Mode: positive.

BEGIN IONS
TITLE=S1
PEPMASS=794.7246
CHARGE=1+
76.004 37
95.086 41 C7H11+
132.138 72
406.447 40
523.471 100 C33H63O4+
563.505 47 C36H67O4+
575.829 47
704.914 49
END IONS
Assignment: Composition C49H96NO6+; not identified further. Class: Glycerolipids. (p = 0.95).

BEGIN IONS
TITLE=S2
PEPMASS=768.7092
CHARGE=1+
59.050 12 C3H7O+
177.830 13
244.766 11
439.166 13
447.288 12
495.445 90
509.455 100 C32H61O4+
523.472 88 C33H63O4+
584.128 14
637.104 12
706.126 14
728.774 12
END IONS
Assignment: [M+NH4]+ of TG 44:0, C47H90O6 (rule-based lipid annotation).

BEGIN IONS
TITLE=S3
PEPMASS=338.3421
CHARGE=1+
57.070 12 C4H9+
67.054 3 C5H7+
69.070 20 C5H9+
71.086 14 C5H11+
81.070 12 C6H9+
83.086 21 C6H11+
85.101 5 C6H13+
95.086 12 C7H11+
97.065 4 C6H9O+
97.101 25 C7H13+
100.076 3 C5H10NO+
109.101 9 C8H13+
111.081 5 C7H11O+
111.117 14 C8H15+
114.092 9 C6H12NO+
121.101 5 C9H13+
123.117 11 C9H15+
125.097 4 C8H13O+
125.133 4 C9H17+
128.107 9 C7H14NO+
135.117 15 C10H15+
137.132 4 C10H17+
139.111 2 C9H15O+
142.123 3 C8H16NO+
149.133 9 C11H17+
153.127 3
156.139 3 C9H18NO+
163.149 4 C12H19+
177.165 4 C13H21+
198.187 3
240.233 2
251.237 2
268.265 2
303.305 24 C22H39+ loss of H2O + NH3
321.315 46 C22H41O+ loss of NH3
338.342 100 precursor
END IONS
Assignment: [M+H]+ of FA 22:1 amide, C22H43NO; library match, given at the level the spectrum supports. Compound class: fatty acid amide. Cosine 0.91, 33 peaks.

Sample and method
Organism: Homo sapiens
Mass spectrometer: Thermo Q Exactive Orbitrap
Method: positive polarity, reversed-phase C18
Extract: butanol-methanol (1:1)
Material: LNCaP AI cells
Sample: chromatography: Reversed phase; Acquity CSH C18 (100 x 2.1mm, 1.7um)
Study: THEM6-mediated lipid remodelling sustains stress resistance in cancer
